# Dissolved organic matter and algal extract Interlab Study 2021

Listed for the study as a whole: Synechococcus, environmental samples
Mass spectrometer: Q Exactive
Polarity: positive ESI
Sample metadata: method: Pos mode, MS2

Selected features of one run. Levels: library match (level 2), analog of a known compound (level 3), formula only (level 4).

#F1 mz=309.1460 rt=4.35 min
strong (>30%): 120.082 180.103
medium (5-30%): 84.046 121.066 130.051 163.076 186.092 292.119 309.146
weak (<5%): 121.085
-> Likely formula C15H20N2O5 ([M+H]+, ion C15H21N2O5+). Class: Carboxylic acids and derivatives. Estimated probability 0.99.
Assigned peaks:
  84.046 = C4H6NO+
  120.082 = C8H10N+
  121.066 = C8H9O+
  130.051 = C5H8NO3+
  163.076 = C10H11O2+
  180.103 = C10H14NO2+
  186.092 = C12H12NO+
  292.119 = C15H18NO5+ (loss of NH3)
  309.146 = C15H21N2O5+ precursor
Structure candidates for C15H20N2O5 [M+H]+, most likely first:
  COC(=O)C(Cc1ccccc1)NC(=O)CCC(N)C(=O)O (in silico), p=23%
  other, p=77%

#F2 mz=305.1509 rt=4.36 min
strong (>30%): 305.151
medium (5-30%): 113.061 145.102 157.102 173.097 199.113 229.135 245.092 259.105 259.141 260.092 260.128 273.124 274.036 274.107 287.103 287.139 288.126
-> Ion formula C16H21N2O4+; adduct and structure open. Estimated probability 0.96.
Assigned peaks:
  113.061 = C6H9O2+
  145.102 = C11H13+
  157.102 = C12H13+
  173.097 = C12H13O+
  199.113 = C14H15O+
  229.135 = C14H17N2O+ (loss of C2H4O3)
  245.092 = C13H13N2O3+ (loss of C3H8O)
  260.092 = C14H14NO4+ (loss of C2H7N)
  260.128 = C15H18NO3+ (loss of CH3NO)
  273.124 = C15H17N2O3+ (loss of CH4O)
  287.139 = C16H19N2O3+ (loss of H2O)
  288.126 = C16H18NO4+ (loss of NH3)
  305.151 = C16H21N2O4+ precursor

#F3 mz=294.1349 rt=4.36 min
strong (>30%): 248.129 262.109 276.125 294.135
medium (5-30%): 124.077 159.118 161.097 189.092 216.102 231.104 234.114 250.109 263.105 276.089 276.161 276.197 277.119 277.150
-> Ion formula C15H20NO5+; adduct and structure open. Estimated probability 1.00.
Assigned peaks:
  124.077 = C7H10NO+
  159.118 = C12H15+
  161.097 = C11H13O+
  189.092 = C12H13O2+
  216.102 = C13H14NO2+ (loss of C2H6O3)
  231.104 = C14H15O3+ (loss of CH5NO2)
  234.114 = C13H16NO3+ (loss of C2H4O2)
  248.129 = C14H18NO3+ (loss of CH2O2)
  250.109 = C13H16NO4+ (loss of C2H4O)
  262.109 = C14H16NO4+ (loss of CH4O)
  276.125 = C15H18NO4+ (loss of H2O)
  294.135 = C15H20NO5+ precursor

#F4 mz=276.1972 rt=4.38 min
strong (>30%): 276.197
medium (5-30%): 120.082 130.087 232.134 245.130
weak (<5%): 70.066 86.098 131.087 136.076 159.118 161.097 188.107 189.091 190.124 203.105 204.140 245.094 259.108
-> Ion formula C17H26NO2+; adduct and structure open. Estimated probability 0.99.
Assigned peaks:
  70.066 = C4H8N+
  86.098 = C5H12N+
  120.082 = C8H10N+
  130.087 = C6H12NO2+
  131.087 = C10H11+
  136.076 = C8H10NO+
  159.118 = C12H15+
  161.097 = C11H13O+
  189.091 = C12H13O2+ (loss of C5H13N)
  190.124 = C12H16NO+ (loss of C5H10O)
  204.140 = C13H18NO+ (loss of C4H8O)
  232.134 = C14H18NO2+ (loss of C3H8)
  276.197 = C17H26NO2+ precursor

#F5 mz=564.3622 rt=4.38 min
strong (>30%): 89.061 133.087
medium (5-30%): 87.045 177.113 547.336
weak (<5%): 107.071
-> Neutral formula C24H50O13 ([M+NH4]+); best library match dodecaethylene glycol, SMILES C(COCCOCCOCCOCCOCCOCCOCCOCCO)OCCOCCOCCO.
Assigned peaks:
  87.045 = C4H7O2+
  89.061 = C4H9O2+ (*CCOCCO)
  177.113 = C8H17O4+ (*CCOCCOCCOCCO)
  547.336 = C24H51O13+ (loss of NH3)

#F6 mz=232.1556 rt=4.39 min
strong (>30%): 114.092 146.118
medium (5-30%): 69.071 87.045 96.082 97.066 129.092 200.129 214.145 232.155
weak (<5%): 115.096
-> Ion formula C11H22NO4+; adduct and structure open. Estimated probability 1.00.
Assigned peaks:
  69.071 = C5H9+
  87.045 = C4H7O2+
  96.082 = C6H10N+
  97.066 = C6H9O+
  114.092 = C6H12NO+
  129.092 = C7H13O2+
  146.118 = C7H16NO2+ (loss of C4H6O2)
  200.129 = C10H18NO3+ (loss of CH4O)
  214.145 = C11H20NO3+ (loss of H2O)
  232.155 = C11H22NO4+ precursor

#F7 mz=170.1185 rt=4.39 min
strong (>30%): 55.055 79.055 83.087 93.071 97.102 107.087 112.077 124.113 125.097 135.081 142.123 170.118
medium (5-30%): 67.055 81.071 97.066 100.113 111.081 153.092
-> Ion formula C9H16NO2+; adduct and structure open. Estimated probability 1.00.
Assigned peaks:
  55.055 = C4H7+
  67.055 = C5H7+
  79.055 = C6H7+ (loss of C3H9NO2)
  81.071 = C6H9+ (loss of C3H7NO2)
  83.087 = C6H11+ (loss of C3H5NO2)
  93.071 = C7H9+ (loss of C2H7NO2)
  97.066 = C6H9O+ (loss of C3H7NO)
  97.102 = C7H13+ (loss of C2H3NO2)
  100.113 = C6H14N+ (loss of C3H2O2)
  107.087 = C8H11+ (loss of CH5NO2)
  111.081 = C7H11O+ (loss of C2H5NO)
  112.077 = C6H10NO+ (loss of C3H6O)
  124.113 = C8H14N+ (loss of CH2O2)
  125.097 = C8H13O+ (loss of CH3NO)
  142.123 = C8H16NO+ (loss of CO)
  153.092 = C9H13O2+ (loss of NH3)
  170.118 = C9H16NO2+ precursor
Structure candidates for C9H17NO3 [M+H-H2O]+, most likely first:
  9-amino-9-oxononanoic acid, NC(=O)CCCCCCCC(=O)O, p=10%
  other, p=90%

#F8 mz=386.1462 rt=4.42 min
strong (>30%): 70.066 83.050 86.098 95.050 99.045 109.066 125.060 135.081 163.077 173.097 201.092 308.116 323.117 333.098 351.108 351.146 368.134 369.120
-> Ion formula C17H24NO9+; adduct and structure open. Estimated probability 0.99.
Assigned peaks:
  83.050 = C5H7O+
  95.050 = C6H7O+
  99.045 = C5H7O2+
  109.066 = C7H9O+
  125.060 = C7H9O2+
  163.077 = C10H11O2+
  173.097 = C12H13O+
  201.092 = C13H13O2+
  308.116 = C15H18NO6+ (loss of C2H6O3)
  333.098 = C17H17O7+ (loss of 2 H2O + NH3)
  351.108 = C17H19O8+ (loss of H2O + NH3)
  368.134 = C17H22NO8+ (loss of H2O)
  369.120 = C17H21O9+ (loss of NH3)

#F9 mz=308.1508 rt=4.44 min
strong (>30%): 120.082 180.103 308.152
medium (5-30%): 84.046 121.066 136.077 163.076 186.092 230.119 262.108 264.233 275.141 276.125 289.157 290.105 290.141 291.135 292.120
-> Likely formula C16H21NO5 ([M+H]+, ion C16H22NO5+). Estimated probability 0.96.
Assigned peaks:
  84.046 = C4H6NO+
  120.082 = C8H10N+
  121.066 = C8H9O+
  136.077 = C8H10NO+
  163.076 = C10H11O2+
  180.103 = C10H14NO2+
  186.092 = C12H12NO+
  230.119 = C14H16NO2+ (loss of C2H6O3)
  262.108 = C14H16NO4+ (loss of C2H6O)
  276.125 = C15H18NO4+ (loss of CH4O)
  290.141 = C16H20NO4+ (loss of H2O)
  292.120 = C15H18NO5+ (loss of CH4)
  308.152 = C16H22NO5+ precursor

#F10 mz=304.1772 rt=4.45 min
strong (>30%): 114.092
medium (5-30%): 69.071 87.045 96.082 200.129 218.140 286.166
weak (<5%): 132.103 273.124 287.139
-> Likely formula C14H25NO6 ([M+H]+, ion C14H26NO6+). Estimated probability 0.95.
Assigned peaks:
  69.071 = C5H9+
  87.045 = C4H7O2+
  96.082 = C6H10N+
  114.092 = C6H12NO+
  132.103 = C6H14NO2+
  200.129 = C10H18NO3+
  218.140 = C10H20NO4+ (loss of C4H6O2)
  286.166 = C14H24NO5+ (loss of H2O)

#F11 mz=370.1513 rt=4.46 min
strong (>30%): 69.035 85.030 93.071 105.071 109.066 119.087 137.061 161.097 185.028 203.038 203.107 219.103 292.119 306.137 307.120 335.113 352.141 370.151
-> Ion formula C17H24NO8+; adduct and structure open. Estimated probability 0.98.
Assigned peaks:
  69.035 = C4H5O+
  85.030 = C4H5O2+
  93.071 = C7H9+
  105.071 = C8H9+
  109.066 = C7H9O+
  119.087 = C9H11+
  137.061 = C8H9O2+
  161.097 = C11H13O+
  203.107 = C13H15O2+
  219.103 = C13H15O3+
  292.119 = C15H18NO5+ (loss of C2H6O3)
  306.137 = C16H20NO5+ (loss of CH2O2 + H2O)
  307.120 = C16H19O6+ (loss of CH5NO2)
  335.113 = C17H19O7+ (loss of H2O + NH3)
  352.141 = C17H22NO7+ (loss of H2O)
  370.151 = C17H24NO8+ precursor

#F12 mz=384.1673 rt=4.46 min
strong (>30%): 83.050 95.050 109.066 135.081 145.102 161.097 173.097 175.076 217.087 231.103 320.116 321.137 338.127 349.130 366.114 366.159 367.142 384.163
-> Ion formula C18H26NO8+; adduct and structure open. Estimated probability 0.99.
Assigned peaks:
  83.050 = C5H7O+
  95.050 = C6H7O+
  109.066 = C7H9O+
  145.102 = C11H13+
  161.097 = C11H13O+
  173.097 = C12H13O+
  175.076 = C11H11O2+
  217.087 = C13H13O3+
  231.103 = C14H15O3+
  320.116 = C16H18NO6+ (loss of C2H8O2)
  321.137 = C17H21O6+ (loss of CH5NO2)
  338.127 = C16H20NO7+ (loss of C2H6O)
  349.130 = C18H21O7+ (loss of H2O + NH3)
  366.159 = C18H24NO7+ (loss of H2O)
  367.142 = C18H23O8+ (loss of NH3)
  384.163 = C18H26NO8+ precursor

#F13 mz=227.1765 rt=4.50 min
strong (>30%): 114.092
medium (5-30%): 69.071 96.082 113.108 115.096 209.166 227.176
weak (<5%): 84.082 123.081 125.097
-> Ion formula C12H23N2O2+; adduct and structure open. Estimated probability 0.98.
Assigned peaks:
  69.071 = C5H9+
  84.082 = C5H10N+
  96.082 = C6H10N+
  113.108 = C6H13N2+
  114.092 = C6H12NO+
  125.097 = C8H13O+
  209.166 = C12H21N2O+ (loss of H2O)
  227.176 = C12H23N2O2+ precursor

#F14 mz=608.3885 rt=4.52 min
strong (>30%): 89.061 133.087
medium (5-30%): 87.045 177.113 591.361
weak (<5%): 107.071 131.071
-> C26H54O14, [M+NH4]+: HO-PEG13-OH or an isomer (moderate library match). OCCOCCOCCOCCOCCOCCOCCOCCOCCOCCOCCOCCOCCO.
Assigned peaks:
  87.045 = C4H7O2+
  89.061 = C4H9O2+
  177.113 = C8H17O4+

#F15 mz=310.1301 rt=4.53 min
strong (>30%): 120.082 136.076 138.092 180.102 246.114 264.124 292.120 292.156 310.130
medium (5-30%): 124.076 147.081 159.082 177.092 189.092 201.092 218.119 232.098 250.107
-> Likely formula C15H19NO6 ([M+H]+, ion C15H20NO6+). Estimated probability 0.91.
Assigned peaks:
  120.082 = C8H10N+
  124.076 = C7H10NO+
  136.076 = C8H10NO+
  138.092 = C8H12NO+
  147.081 = C10H11O+
  159.082 = C11H11O+
  177.092 = C11H13O2+
  180.102 = C10H14NO2+
  189.092 = C12H13O2+
  201.092 = C13H13O2+
  218.119 = C13H16NO2+ (loss of C2H4O4)
  232.098 = C13H14NO3+ (loss of C2H6O3)
  246.114 = C14H16NO3+ (loss of CH2O2 + H2O)
  250.107 = C13H16NO4+ (loss of C2H4O2)
  264.124 = C14H18NO4+ (loss of CH2O2)
  292.120 = C15H18NO5+ (loss of H2O)
  310.130 = C15H20NO6+ precursor

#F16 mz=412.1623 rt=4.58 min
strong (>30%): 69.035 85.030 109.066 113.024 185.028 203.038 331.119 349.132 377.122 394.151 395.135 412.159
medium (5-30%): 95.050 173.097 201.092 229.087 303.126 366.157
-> Ion formula C19H26NO9+; adduct and structure open. Estimated probability 1.00.
Assigned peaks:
  69.035 = C4H5O+
  85.030 = C4H5O2+
  95.050 = C6H7O+
  109.066 = C7H9O+
  113.024 = C5H5O3+
  173.097 = C12H13O+
  201.092 = C13H13O2+
  229.087 = C14H13O3+
  303.126 = C17H19O5+
  331.119 = C18H19O6+ (loss of CH7NO3)
  349.132 = C18H21O7+ (loss of CH5NO2)
  366.157 = C18H24NO7+ (loss of CH2O2)
  394.151 = C19H24NO8+ (loss of H2O)
  395.135 = C19H23O9+ (loss of NH3)
  412.159 = C19H26NO9+ precursor

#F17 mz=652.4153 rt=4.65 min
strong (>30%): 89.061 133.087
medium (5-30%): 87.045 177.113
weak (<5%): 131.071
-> Level 3: C28H58O15 | [M+NH4]+ | HO-PEG14-OH or isomer | C(COCCO)OCCOCCOCCOCCOCCOCCOCCOCCOCCOCCOCCOCCO.
Assigned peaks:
  87.045 = C4H7O2+
  89.061 = C4H9O2+
  131.071 = C6H11O3+
  177.113 = C8H17O4+

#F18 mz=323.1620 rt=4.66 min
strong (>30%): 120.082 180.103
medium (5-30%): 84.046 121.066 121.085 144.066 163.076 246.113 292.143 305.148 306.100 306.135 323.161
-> Ion formula C16H23N2O5+; adduct and structure open. Class: Carboxylic acids and derivatives. Estimated probability 1.00.
Assigned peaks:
  84.046 = C4H6NO+
  120.082 = C8H10N+
  121.066 = C8H9O+
  144.066 = C6H10NO3+
  163.076 = C10H11O2+
  180.103 = C10H14NO2+
  246.113 = C14H16NO3+ (loss of C2H7NO2)
  306.135 = C16H20NO5+ (loss of NH3)
  323.161 = C16H23N2O5+ precursor

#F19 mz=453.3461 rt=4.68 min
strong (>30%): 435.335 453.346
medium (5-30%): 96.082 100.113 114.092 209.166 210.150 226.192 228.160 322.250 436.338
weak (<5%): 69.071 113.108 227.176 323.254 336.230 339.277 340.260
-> Ion formula C24H45N4O4+; adduct and structure open. Estimated probability 0.99.
Assigned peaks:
  69.071 = C5H9+
  96.082 = C6H10N+
  100.113 = C6H14N+
  113.108 = C6H13N2+
  114.092 = C6H12NO+
  209.166 = C12H21N2O+
  210.150 = C12H20NO2+
  226.192 = C12H24N3O+
  227.176 = C12H23N2O2+
  228.160 = C12H22NO3+
  322.250 = C18H32N3O2+
  336.230 = C18H30N3O3+
  339.277 = C18H35N4O2+
  340.260 = C18H34N3O3+
  435.335 = C24H43N4O3+ (loss of H2O)
  453.346 = C24H45N4O4+ precursor

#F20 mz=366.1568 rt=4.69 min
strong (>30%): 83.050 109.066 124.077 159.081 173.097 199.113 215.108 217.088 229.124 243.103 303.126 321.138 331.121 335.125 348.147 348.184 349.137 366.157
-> Ion formula C18H24NO7+; adduct and structure open. Estimated probability 1.00.
Assigned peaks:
  83.050 = C5H7O+
  109.066 = C7H9O+
  159.081 = C11H11O+
  173.097 = C12H13O+
  199.113 = C14H15O+
  215.108 = C14H15O2+
  217.088 = C13H13O3+
  229.124 = C15H17O2+
  243.103 = C15H15O3+
  303.126 = C17H19O5+ (loss of CH5NO2)
  331.121 = C18H19O6+ (loss of H2O + NH3)
  348.147 = C18H22NO6+ (loss of H2O)
  366.157 = C18H24NO7+ precursor

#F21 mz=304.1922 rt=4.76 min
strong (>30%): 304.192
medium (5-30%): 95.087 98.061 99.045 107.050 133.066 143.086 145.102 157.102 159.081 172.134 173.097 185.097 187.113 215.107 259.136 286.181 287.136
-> Ion formula C18H26NO3+; adduct and structure open. Estimated probability 1.00.
Assigned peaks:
  95.087 = C7H11+
  99.045 = C5H7O2+
  107.050 = C7H7O+
  133.066 = C9H9O+
  143.086 = C11H11+
  145.102 = C11H13+
  157.102 = C12H13+
  159.081 = C11H11O+
  172.134 = C9H18NO2+
  173.097 = C12H13O+
  185.097 = C13H13O+
  187.113 = C13H15O+
  215.107 = C14H15O2+ (loss of C4H11NO)
  286.181 = C18H24NO2+ (loss of H2O)
  304.192 = C18H26NO3+ precursor

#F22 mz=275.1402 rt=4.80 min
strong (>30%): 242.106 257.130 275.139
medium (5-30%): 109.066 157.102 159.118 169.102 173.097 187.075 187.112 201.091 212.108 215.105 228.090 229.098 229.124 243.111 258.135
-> Ion formula C15H19N2O3+; adduct and structure open. Estimated probability 0.99.
Assigned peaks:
  109.066 = C7H9O+
  157.102 = C12H13+
  159.118 = C12H15+
  169.102 = C13H13+
  173.097 = C12H13O+
  187.112 = C13H15O+ (loss of C2H4N2O2)
  212.108 = C14H14NO+ (loss of CH5NO2)
  228.090 = C13H12N2O2+•
  229.098 = C13H13N2O2+ (loss of C2H6O)
  242.106 = C14H14N2O2+•
  257.130 = C15H17N2O2+ (loss of H2O)
  275.139 = C15H19N2O3+ precursor

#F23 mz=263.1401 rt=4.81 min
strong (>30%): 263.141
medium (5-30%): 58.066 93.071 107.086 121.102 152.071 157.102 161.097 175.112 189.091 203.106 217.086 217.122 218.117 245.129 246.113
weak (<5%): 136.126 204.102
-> Best ion formula, uncertain: C14H19N2O3+. Estimated probability 0.89.
Assigned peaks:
  58.066 = C3H8N+
  93.071 = C7H9+
  107.086 = C8H11+
  152.071 = C8H10NO2+
  157.102 = C12H13+
  161.097 = C11H13O+
  175.112 = C12H15O+ (loss of C2H4N2O2)
  189.091 = C12H13O2+ (loss of C2H6N2O)
  204.102 = C12H14NO2+ (loss of C2H5NO)
  245.129 = C14H17N2O2+ (loss of H2O)
  246.113 = C14H16NO3+ (loss of NH3)
  263.141 = C14H19N2O3+ precursor

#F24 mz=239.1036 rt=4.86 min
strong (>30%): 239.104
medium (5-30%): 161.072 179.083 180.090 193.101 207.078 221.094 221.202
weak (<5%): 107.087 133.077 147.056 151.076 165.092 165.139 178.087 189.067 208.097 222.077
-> Ion formula C11H15N2O4+; adduct and structure open. Estimated probability 1.00.
Assigned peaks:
  107.087 = C8H11+
  133.077 = C8H9N2+
  147.056 = C8H7N2O+ (loss of C3H8O3)
  151.076 = C9H11O2+ (loss of C2H4N2O2)
  161.072 = C9H9N2O+ (loss of C2H6O3)
  165.092 = C10H13O2+ (loss of CH2N2O2)
  178.087 = C10H12NO2+ (loss of CH3NO2)
  179.083 = C9H11N2O2+ (loss of C2H4O2)
  180.090 = C9H12N2O2+•
  189.067 = C10H9N2O2+ (loss of CH6O2)
  207.078 = C10H11N2O3+ (loss of CH4O)
  221.094 = C11H13N2O3+ (loss of H2O)
  222.077 = C11H12NO4+ (loss of NH3)
  239.104 = C11H15N2O4+ precursor

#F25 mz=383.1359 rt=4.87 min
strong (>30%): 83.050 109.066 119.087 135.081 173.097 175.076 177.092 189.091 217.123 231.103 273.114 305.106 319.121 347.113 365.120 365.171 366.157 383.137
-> Likely formula C18H22O9 ([M+H]+, ion C18H23O9+). Estimated probability 0.96.
Assigned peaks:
  83.050 = C5H7O+
  109.066 = C7H9O+
  119.087 = C9H11+
  173.097 = C12H13O+
  175.076 = C11H11O2+
  177.092 = C11H13O2+
  189.091 = C12H13O2+
  217.123 = C14H17O2+
  231.103 = C14H15O3+
  273.114 = C16H17O4+
  319.121 = C17H19O6+ (loss of CH2O2 + H2O)
  347.113 = C18H19O7+ (loss of 2 H2O)
  383.137 = C18H23O9+ precursor

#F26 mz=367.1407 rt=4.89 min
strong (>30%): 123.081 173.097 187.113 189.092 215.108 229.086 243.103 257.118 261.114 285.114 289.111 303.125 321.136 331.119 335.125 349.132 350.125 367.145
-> Likely formula C18H22O8 ([M+H]+, ion C18H23O8+). Estimated probability 0.95.
Assigned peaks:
  173.097 = C12H13O+
  187.113 = C13H15O+
  189.092 = C12H13O2+
  215.108 = C14H15O2+
  229.086 = C14H13O3+
  243.103 = C15H15O3+
  257.118 = C16H17O3+
  261.114 = C15H17O4+
  285.114 = C17H17O4+ (loss of CH6O4)
  303.125 = C17H19O5+ (loss of CH2O2 + H2O)
  321.136 = C17H21O6+ (loss of CH2O2)
  331.119 = C18H19O6+ (loss of 2 H2O)
  349.132 = C18H21O7+ (loss of H2O)
  367.145 = C18H23O8+ precursor
Structure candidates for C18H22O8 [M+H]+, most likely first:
  CC(O)C1OC(=O)CC2=C1C(O)C1OC(=O)C3(C)C(O)C4OC4C2(C)C13, p=7%
  CCC1OC(=O)C=C2C3(C)C(O)C(O)C(O)C4(C)C(=O)OC(C43)C3OC213 (in silico), p=5%
  other, p=88%

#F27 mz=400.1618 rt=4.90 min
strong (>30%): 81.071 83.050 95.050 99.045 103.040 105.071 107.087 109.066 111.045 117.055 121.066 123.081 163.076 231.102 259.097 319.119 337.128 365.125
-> Ion formula C18H26NO9+; adduct and structure open. Estimated probability 1.00.
Assigned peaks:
  81.071 = C6H9+
  83.050 = C5H7O+
  95.050 = C6H7O+
  99.045 = C5H7O2+
  103.040 = C4H7O3+
  105.071 = C8H9+
  107.087 = C8H11+
  109.066 = C7H9O+
  111.045 = C6H7O2+
  117.055 = C5H9O3+
  121.066 = C8H9O+
  163.076 = C10H11O2+
  231.102 = C14H15O3+
  259.097 = C15H15O4+
  319.119 = C17H19O6+ (loss of CH7NO3)
  365.125 = C18H21O8+ (loss of H2O + NH3)

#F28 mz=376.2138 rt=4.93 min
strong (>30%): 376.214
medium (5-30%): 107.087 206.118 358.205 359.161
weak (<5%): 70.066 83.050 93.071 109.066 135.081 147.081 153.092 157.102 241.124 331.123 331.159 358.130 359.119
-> Ion formula C21H30NO5+; adduct and structure open. Estimated probability 0.93.
Assigned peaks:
  70.066 = C4H8N+
  83.050 = C5H7O+
  93.071 = C7H9+
  107.087 = C8H11+
  109.066 = C7H9O+
  147.081 = C10H11O+
  153.092 = C9H13O2+
  157.102 = C12H13+
  206.118 = C12H16NO2+
  241.124 = C16H17O2+
  358.205 = C21H28NO4+ (loss of H2O)
  376.214 = C21H30NO5+ precursor
Structure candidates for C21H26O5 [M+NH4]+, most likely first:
  prednisone, CC12C=CC(=O)C=C1CCC1C2C(=O)CC2(C)C1CCC2(O)C(=O)CO, p=19%
  other, p=81%

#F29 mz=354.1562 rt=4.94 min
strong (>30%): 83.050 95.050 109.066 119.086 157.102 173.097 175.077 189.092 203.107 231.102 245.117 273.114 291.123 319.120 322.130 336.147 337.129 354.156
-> Ion formula C17H24NO7+; adduct and structure open. Estimated probability 1.00.
Assigned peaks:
  83.050 = C5H7O+
  95.050 = C6H7O+
  109.066 = C7H9O+
  119.086 = C9H11+
  157.102 = C12H13+
  173.097 = C12H13O+
  175.077 = C11H11O2+
  189.092 = C12H13O2+
  203.107 = C13H15O2+
  231.102 = C14H15O3+
  245.117 = C15H17O3+
  273.114 = C16H17O4+ (loss of CH7NO3)
  291.123 = C16H19O5+ (loss of CH5NO2)
  319.120 = C17H19O6+ (loss of H2O + NH3)
  322.130 = C16H20NO6+ (loss of CH4O)
  336.147 = C17H22NO6+ (loss of H2O)
  337.129 = C17H21O7+ (loss of NH3)
  354.156 = C17H24NO7+ precursor
